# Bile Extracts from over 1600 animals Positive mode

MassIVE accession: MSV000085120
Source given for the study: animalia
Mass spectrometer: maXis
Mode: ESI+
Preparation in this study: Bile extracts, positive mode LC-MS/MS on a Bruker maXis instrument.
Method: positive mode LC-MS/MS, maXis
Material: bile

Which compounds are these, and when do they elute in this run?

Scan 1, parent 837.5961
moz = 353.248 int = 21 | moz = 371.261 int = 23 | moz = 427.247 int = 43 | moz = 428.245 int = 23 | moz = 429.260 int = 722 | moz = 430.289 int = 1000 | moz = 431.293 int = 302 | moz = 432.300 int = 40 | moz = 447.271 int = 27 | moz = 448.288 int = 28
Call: Composition C48H82N2NaO8+; not identified further. This ion alone may not settle the call. Estimated probability 0.90. It comes off at 4.61 min.

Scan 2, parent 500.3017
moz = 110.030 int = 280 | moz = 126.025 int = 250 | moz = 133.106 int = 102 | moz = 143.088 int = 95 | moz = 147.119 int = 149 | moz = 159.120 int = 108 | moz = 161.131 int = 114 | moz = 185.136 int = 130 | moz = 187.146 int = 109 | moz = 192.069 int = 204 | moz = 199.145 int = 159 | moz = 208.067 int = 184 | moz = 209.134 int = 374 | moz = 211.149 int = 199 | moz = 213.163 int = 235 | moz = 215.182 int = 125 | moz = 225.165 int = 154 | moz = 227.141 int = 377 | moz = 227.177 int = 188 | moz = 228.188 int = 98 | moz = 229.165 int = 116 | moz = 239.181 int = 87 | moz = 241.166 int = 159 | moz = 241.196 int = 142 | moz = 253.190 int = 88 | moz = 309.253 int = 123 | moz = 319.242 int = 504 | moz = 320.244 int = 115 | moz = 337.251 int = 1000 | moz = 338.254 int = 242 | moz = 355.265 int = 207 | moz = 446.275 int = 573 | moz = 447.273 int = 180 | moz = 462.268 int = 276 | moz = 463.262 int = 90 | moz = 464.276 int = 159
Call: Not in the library, but it fragments like Cys-CA (CC(CCC(=O)NC(CS)C(=O)O)C1CCC2C3C(O)CC4CC(O)CCC4(C)C3CC(O)C12C) offset by -12.0000 = -C. (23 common, 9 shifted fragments) That gives C26H45NO6S ([M+H]+). Treat the relationship as a lead only. It comes off at 4.39 min.
Annotated peaks: 133.106 C7H17S+ | 147.119 C8H19S+ | 159.120 C9H19S+ | 185.136 C11H21S+ | 192.069 C7H14NO3S+ | 209.134 C16H17+ | 211.149 C16H19+ | 213.163 C16H21+ | 227.141 C16H19O+ | 241.196 C18H25+ | 319.242 C24H31+ (C2H15NO6S lost) | 337.251 C24H33O+ (C2H13NO5S lost) | 446.275 C26H40NO3S+ (3 H2O lost)

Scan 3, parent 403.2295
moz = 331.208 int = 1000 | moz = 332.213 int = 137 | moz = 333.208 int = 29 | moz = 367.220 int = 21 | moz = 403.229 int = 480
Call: Ion C18H36NaO8+, likely [M+Na]+ of C18H36O8; structure open. Estimated probability 0.94. It comes off at 4.06 min.
Structure candidates for C18H36O8 [M+Na]+, most likely first: CCC(C)COCCOCCOCCOCCOCCOCCC(=O)O (30%) | CCCCCOCCOCCOCCOCCOCCOCCC(=O)O (30%) | something else (40%)
Annotated peaks: 331.208 C15H32NaO6+ (C3H4O2 lost) | 403.229 C18H36NaO8+ (precursor)

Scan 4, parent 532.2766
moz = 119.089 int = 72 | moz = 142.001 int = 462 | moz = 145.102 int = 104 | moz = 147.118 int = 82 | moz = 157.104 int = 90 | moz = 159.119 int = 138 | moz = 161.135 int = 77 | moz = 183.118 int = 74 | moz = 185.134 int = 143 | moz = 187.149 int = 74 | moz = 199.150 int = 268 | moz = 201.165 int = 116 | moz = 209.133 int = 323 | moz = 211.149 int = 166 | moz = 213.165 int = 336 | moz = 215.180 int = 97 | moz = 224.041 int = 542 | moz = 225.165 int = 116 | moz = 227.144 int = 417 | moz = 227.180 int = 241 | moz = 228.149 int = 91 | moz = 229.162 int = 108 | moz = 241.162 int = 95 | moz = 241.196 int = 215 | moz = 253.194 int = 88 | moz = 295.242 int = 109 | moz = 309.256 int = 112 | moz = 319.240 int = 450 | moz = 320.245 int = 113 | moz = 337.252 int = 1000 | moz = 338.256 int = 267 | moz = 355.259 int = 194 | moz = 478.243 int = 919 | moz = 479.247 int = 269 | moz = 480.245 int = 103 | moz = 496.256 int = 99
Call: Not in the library, but it fragments like Taurocholic acid (CC(CCC(=O)NCCS(=O)(=O)O)C1CCC2C3C(O)CC4CC(O)CCC4(C)C3CC(O)C12C) offset by +15.9772 = +S -O. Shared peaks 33, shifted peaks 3. So [M+H]+ of C26H45NO6S2. The scaffold is a hypothesis. It comes off at 4.53 min.
Annotated peaks: 119.089 C6H15S+ | 145.102 C11H13+ | 147.118 C11H15+ | 157.104 C9H17S+ | 159.119 C9H19S+ | 161.135 C9H21S+ | 183.118 C14H15+ | 187.149 C14H19+ | 199.150 C15H19+ | 201.165 C15H21+ | 209.133 C16H17+ | 211.149 C16H19+ | 215.180 C16H23+ | 224.041 C7H14NO3S2+ | 225.165 C17H21+ | 227.144 C16H19O+ | 227.180 C17H23+ | 229.162 C13H25OS+ | 241.162 C14H25OS+ | 241.196 C18H25+ | 309.256 C23H33+ | 319.240 C24H31+ | 337.252 C24H33O+ (C2H13NO5S2 lost) | 478.243 C26H40NO3S2+ (3 H2O lost)

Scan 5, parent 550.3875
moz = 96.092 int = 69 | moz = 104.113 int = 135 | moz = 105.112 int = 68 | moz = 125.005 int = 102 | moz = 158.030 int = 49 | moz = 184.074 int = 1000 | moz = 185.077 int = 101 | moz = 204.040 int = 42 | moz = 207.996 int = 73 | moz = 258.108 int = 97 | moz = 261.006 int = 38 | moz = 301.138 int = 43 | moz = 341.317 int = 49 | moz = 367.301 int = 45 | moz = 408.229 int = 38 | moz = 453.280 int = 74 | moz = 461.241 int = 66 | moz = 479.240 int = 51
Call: Ion C28H57NO7P+, likely [M+H]+ of C28H56NO7P; structure open. Likely class: Glycerophospholipids. Estimated probability 0.93. It comes off at 6.55 min.
Annotated peaks: 184.074 C5H15NO4P+ | 258.108 C8H21NO6P+

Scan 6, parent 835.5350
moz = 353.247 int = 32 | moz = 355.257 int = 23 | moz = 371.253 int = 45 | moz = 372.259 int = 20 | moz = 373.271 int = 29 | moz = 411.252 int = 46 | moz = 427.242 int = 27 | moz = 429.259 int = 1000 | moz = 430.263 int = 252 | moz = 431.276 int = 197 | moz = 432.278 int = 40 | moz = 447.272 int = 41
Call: Tentative composition C48H76NaO10+. Estimated probability 0.85. It comes off at 4.84 min.
Annotated peaks: 371.253 C22H36NaO3+
